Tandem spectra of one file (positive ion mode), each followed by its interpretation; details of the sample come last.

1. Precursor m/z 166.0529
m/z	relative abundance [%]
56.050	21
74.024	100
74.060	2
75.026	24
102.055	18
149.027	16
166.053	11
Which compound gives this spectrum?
Methionine sulfoxide, C5H11NO3S, [M+H]+, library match (level 2). SMILES CS(=O)CCC(N)C(=O)O. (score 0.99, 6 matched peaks). RT 0.2 min.
Peaks: 166.053: C5H12NO3S+ precursor | 149.027: C5H9O3S+ loss of NH3 | 102.055: C4H8NO2+ (*CCC(N)C(=O)O) | 74.060: C3H8NO+ loss of C2H4O2S | 74.024: C2H4NO2+ loss of C3H8OS | 56.050: C3H6N+

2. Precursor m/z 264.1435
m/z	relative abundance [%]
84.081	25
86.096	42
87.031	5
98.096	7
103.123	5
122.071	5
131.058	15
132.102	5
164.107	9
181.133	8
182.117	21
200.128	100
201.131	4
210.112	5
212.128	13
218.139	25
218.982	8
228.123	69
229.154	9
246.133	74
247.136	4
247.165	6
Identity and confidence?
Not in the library, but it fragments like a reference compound (CC(C)(C)C(N)C(=O)OCC(=O)C(O)C(O)C(O)CO) offset by -30.0106 = -CH2O. (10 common, 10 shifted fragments) Ion C11H22NO6+, neutral C11H21NO6. Treat the relationship as a lead only. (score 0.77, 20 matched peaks). RT 0.4 min.
Peaks: 246.133: C11H20NO5+ loss of H2O | 228.123: C11H18NO4+ loss of 2 H2O | 218.139: C10H20NO4+ loss of CH2O2 | 210.112: C11H16NO3+ loss of 3 H2O | 200.128: C10H18NO3+ loss of CH2O2 + H2O | 182.117: C10H16NO2+ loss of CH6O4 | 164.107: C10H14NO+ | 132.102: C6H14NO2+ | 98.096: C6H12N+ | 86.096: C5H12N+ | 84.081: C5H10N+

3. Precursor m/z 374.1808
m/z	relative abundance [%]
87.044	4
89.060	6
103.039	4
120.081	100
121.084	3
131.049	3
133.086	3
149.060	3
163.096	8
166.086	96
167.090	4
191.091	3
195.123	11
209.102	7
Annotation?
Ion formula probably C17H28NO8+. Another ion of the same compound would help confirm this. (p = 0.58). RT 0.5 min.
Peaks: 209.102: C8H17O6+ | 195.123: C8H19O5+ | 166.086: C9H12NO2+ | 163.096: C7H15O4+ | 120.081: C8H10N+ | 103.039: C4H7O3+ | 89.060: C4H9O2+

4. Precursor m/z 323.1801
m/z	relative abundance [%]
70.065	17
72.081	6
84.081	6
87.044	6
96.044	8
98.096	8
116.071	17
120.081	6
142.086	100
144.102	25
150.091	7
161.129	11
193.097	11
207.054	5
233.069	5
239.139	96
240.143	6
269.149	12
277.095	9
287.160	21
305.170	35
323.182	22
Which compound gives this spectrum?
Likely formula C13H26N2O7 ([M+H]+, ion C13H27N2O7+). (p = 0.99). RT 0.5 min.
Peaks: 323.182: C13H27N2O7+ precursor | 305.170: C13H25N2O6+ loss of H2O | 287.160: C13H23N2O5+ loss of 2 H2O | 269.149: C13H21N2O4+ loss of 3 H2O | 239.139: C12H19N2O3+ loss of CH8O4 | 193.097: C10H13N2O2+ | 161.129: C7H17N2O2+ | 150.091: C9H12NO+ | 144.102: C7H14NO2+ | 142.086: C7H12NO2+ | 120.081: C8H10N+ | 116.071: C5H10NO2+ | 98.096: C6H12N+ | 96.044: C5H6NO+ | 87.044: C4H7O2+ | 84.081: C5H10N+ | 72.081: C4H10N+ | 70.065: C4H8N+

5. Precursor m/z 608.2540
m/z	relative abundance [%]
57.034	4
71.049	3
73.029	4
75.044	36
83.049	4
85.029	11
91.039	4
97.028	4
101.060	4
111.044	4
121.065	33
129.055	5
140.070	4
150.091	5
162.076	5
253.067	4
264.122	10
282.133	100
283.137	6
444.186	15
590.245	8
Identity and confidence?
The ion is C26H42NO15+. Class: Organooxygen compounds. (p = 0.97). RT 0.5 min.
Peaks: 590.245: C26H40NO14+ loss of H2O | 444.186: C20H30NO10+ | 282.133: C14H20NO5+ | 264.122: C14H18NO4+ | 162.076: C6H12NO4+ | 150.091: C9H12NO+ | 140.070: C7H10NO2+ | 129.055: C6H9O3+ | 121.065: C8H9O+ | 101.060: C5H9O2+ | 97.028: C5H5O2+ | 91.039: C3H7O3+ | 85.029: C4H5O2+ | 75.044: C3H7O2+ | 73.029: C3H5O2+ | 57.034: C3H5O+

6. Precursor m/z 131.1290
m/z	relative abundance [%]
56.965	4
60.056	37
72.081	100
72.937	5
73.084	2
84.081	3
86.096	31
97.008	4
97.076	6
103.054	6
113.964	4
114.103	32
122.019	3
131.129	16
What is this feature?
Level 3: C5H14N4 | [M+H]+ | Agmatine or isomer | N=C(N)NCCCCN. Class: Organic nitrogen compounds / Organonitrogen compounds. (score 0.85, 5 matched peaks). RT 0.5 min.
Peaks: 131.129: C5H15N4+ precursor | 114.103: C5H12N3+ loss of NH3 | 72.081: C4H10N+ loss of CH5N3

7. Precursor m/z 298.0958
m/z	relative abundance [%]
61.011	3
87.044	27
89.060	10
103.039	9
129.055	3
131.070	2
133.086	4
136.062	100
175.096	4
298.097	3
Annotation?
C11H15N5O3S, [M+H]+: 5'-methylthioadenosine or an isomer (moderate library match). c12ncn(C3OC(CSC)C(O)C3O)c1ncnc2N. Compound class: Nucleosides, nucleotides, and analogues / 5-deoxyribonucleosides. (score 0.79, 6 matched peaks). RT 1.1 min.
Peaks: 298.097: C11H16N5O3S+ precursor | 136.062: C5H6N5+ | 61.011: C2H5S+

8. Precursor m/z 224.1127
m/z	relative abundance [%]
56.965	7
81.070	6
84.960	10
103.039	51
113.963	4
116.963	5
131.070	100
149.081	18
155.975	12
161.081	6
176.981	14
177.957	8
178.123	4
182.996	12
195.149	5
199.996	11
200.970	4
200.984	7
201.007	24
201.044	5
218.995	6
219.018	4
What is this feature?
Likely formula C8H14O6 ([M+NH4]+, ion C8H18NO6+). Class: Carboxylic acids and derivatives. (p = 0.98). RT 1.5 min.
Peaks: 161.081: C7H13O4+ loss of CH5NO2 | 149.081: C6H13O4+ loss of C2H5NO2 | 131.070: C6H11O3+ loss of C2H7NO3 | 103.039: C4H7O3+ | 81.070: C6H9+

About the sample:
Organism or sample type: Homo sapiens
Acquired on: Q Exactive
Study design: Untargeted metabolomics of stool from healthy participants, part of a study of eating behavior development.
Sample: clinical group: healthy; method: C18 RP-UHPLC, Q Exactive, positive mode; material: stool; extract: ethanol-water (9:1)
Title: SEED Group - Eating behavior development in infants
Tags: Metabolomics
